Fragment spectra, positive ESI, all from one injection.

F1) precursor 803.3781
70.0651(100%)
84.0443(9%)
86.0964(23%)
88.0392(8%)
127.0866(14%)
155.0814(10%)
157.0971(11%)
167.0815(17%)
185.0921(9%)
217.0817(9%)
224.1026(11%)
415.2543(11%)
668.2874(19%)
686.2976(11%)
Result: C33H55N8O15+; most likely C33H54N8O15 as [M+H]+. No structure assigned. Likely class: Polypeptides. Confidence 0.94. Observed at 4.0 min.
Annotated peaks: 70.0651: C4H8N+; 84.0443: C4H6NO+; 86.0964: C5H12N+; 88.0392: C3H6NO2+; 127.0866: C6H11N2O+; 155.0814: C7H11N2O2+; 157.0971: C7H13N2O2+; 167.0815: C8H11N2O2+; 185.0921: C8H13N2O3+; 217.0817: C8H13N2O5+; 224.1026: C10H14N3O3+; 668.2874: C28H42N7O12+; 686.2976: C28H44N7O13+

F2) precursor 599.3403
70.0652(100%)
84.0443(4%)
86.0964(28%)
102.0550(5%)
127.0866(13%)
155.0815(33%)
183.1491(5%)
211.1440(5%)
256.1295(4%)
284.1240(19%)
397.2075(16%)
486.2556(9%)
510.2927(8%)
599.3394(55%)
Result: C27H47N6O9+; most likely C27H46N6O9 as [M+H]+. No structure assigned. Confidence 0.98. Observed at 4.0 min.
Annotated peaks: 70.0652: C4H8N+; 84.0443: C4H6NO+; 86.0964: C5H12N+; 102.0550: C4H8NO2+; 127.0866: C6H11N2O+; 155.0815: C7H11N2O2+; 183.1491: C10H19N2O+; 211.1440: C11H19N2O2+; 256.1295: C11H18N3O4+; 284.1240: C12H18N3O5+; 397.2075: C18H29N4O6+; 486.2556: C21H36N5O8+; 510.2927: C24H40N5O7+ (loss of C3H7NO2); 599.3394: C27H47N6O9+ (precursor)

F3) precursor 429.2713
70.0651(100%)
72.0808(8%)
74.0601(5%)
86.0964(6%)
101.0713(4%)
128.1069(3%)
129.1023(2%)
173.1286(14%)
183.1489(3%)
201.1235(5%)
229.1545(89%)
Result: C20H37N4O6+; most likely C20H36N4O6 as [M+H]+. No structure assigned. Confidence 0.99. Observed at 4.0 min.
Ranked candidates for C20H36N4O6 [M+H]+: 0.09 CCC(C)C(NC(=O)C1CCCN1C(=O)C(NC(=O)C(N)C(C)O)C(C)C)C(=O)O (in silico); 0.03 CC(C)CC(NC(=O)C1CCCN1C(=O)C(NC(=O)C(N)C(C)O)C(C)C)C(=O)O (in silico); 0.88 not listed
Annotated peaks: 70.0651: C4H8N+; 72.0808: C4H10N+; 74.0601: C3H8NO+; 86.0964: C5H12N+; 173.1286: C8H17N2O2+; 201.1235: C9H17N2O3+; 229.1545: C11H21N2O3+

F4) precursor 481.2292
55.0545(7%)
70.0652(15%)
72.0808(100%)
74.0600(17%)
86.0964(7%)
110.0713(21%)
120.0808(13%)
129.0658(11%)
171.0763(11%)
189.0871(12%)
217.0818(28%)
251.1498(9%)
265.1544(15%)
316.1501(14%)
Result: C22H33N4O8+; most likely C22H32N4O8 as [M+H]+. No structure assigned. Confidence 0.99. Observed at 4.0 min.
Ranked candidates for C22H32N4O8 [M+H]+: 0.15 CC(C)C(NC(=O)C(CC(=O)O)NC(=O)C(N)C(C)O)C(=O)NC(Cc1ccccc1)C(=O)O (in silico); 0.85 not listed
Annotated peaks: 55.0545: C4H7+; 70.0652: C4H8N+; 72.0808: C4H10N+; 74.0600: C3H8NO+; 86.0964: C5H12N+; 110.0713: C5H8N3+; 120.0808: C8H10N+; 129.0658: C5H9N2O2+; 171.0763: C7H11N2O3+; 189.0871: C7H13N2O4+; 217.0818: C8H13N2O5+; 265.1544: C14H21N2O3+; 316.1501: C13H22N3O6+

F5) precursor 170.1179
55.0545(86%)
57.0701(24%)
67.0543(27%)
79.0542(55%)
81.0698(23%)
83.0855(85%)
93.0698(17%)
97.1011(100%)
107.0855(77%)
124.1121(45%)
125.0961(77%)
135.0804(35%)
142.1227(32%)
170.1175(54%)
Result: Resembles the [M+H-H2O]+ spectrum of Azelaic acid (O=C(O)CCCCCCCC(=O)O, m/z 171.1016); the precursor differs by +HN -O. 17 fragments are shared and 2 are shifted. Ion formula C9H16NO2+. Suggests O replaced by NH (such as acid to amide). Treat the relationship as a lead only. Observed at 4.0 min.
Annotated peaks: 55.0545: C4H7+; 67.0543: C5H7+; 79.0542: C6H7+ (loss of C3H9NO2); 81.0698: C6H9+ (loss of C3H7NO2); 83.0855: C6H11+ (loss of C3H5NO2); 93.0698: C7H9+ (loss of C2H7NO2); 97.1011: C7H13+ (loss of C2H3NO2); 107.0855: C8H11+ (loss of CH5NO2); 124.1121: C8H14N+ (loss of CH2O2); 125.0961: C8H13O+ (loss of CH3NO); 135.0804: C9H11O+ (loss of H2O + NH3); 170.1175: C9H16NO2+ (precursor)

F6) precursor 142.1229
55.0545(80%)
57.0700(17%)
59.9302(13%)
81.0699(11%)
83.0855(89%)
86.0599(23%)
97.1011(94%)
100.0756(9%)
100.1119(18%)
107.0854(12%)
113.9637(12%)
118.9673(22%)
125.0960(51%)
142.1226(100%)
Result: Ion formula C8H16NO+; adduct and structure open. May be an in-source fragment. Confidence 0.99. Observed at 4.0 min.
Annotated peaks: 55.0545: C4H7+ (loss of C4H9NO); 57.0700: C4H9+ (loss of C4H7NO); 81.0699: C6H9+ (loss of C2H7NO); 83.0855: C6H11+ (loss of C2H5NO); 86.0599: C4H8NO+ (loss of C4H8); 97.1011: C7H13+ (loss of CH3NO); 100.0756: C5H10NO+ (loss of C3H6); 100.1119: C6H14N+ (loss of C2H2O); 107.0854: C8H11+ (loss of H2O + NH3); 125.0960: C8H13O+ (loss of NH3); 142.1226: C8H16NO+ (precursor)

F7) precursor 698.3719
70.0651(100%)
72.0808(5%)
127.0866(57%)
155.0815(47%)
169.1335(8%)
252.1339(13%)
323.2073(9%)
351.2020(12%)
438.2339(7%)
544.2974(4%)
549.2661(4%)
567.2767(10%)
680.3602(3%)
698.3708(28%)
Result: C31H52N7O11+; most likely C31H51N7O11 as [M+H]+. No structure assigned. Likely class: Polypeptides. Confidence 0.90. Observed at 4.0 min.
Ranked candidates for C31H51N7O11 [M+H]+: 0.07 CCC(C)C(NC(=O)C(CCC(=O)O)NC(=O)C(CO)NC(=O)C(NC(=O)C1CCCN1C(=O)C1CCCN1C(=O)CN)C(C)C)C(=O)O (in silico); 0.06 CC(C)CC(NC(=O)C(CCC(=O)O)NC(=O)C(CO)NC(=O)C(NC(=O)C1CCCN1C(=O)C1CCCN1C(=O)CN)C(C)C)C(=O)O (in silico); 0.87 not listed
Annotated peaks: 70.0651: C4H8N+; 72.0808: C4H10N+; 127.0866: C6H11N2O+; 155.0815: C7H11N2O2+; 169.1335: C9H17N2O+; 252.1339: C12H18N3O3+; 567.2767: C25H39N6O9+; 698.3708: C31H52N7O11+ (precursor)

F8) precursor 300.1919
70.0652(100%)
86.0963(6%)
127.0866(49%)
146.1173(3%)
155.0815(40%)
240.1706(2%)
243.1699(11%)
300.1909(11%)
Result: C14H26N3O4+; most likely C14H25N3O4 as [M+H]+. No structure assigned. Confidence 1.00. Observed at 4.0 min.
Annotated peaks: 70.0652: C4H8N+; 86.0963: C5H12N+; 127.0866: C6H11N2O+; 155.0815: C7H11N2O2+; 243.1699: C12H23N2O3+ (loss of C2H3NO); 300.1909: C14H26N3O4+ (precursor)

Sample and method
Sample origin: Homo sapiens
MS platform: Q Exactive
Treatment: before Trikafta
Clinical group: cystic fibrosis
Project: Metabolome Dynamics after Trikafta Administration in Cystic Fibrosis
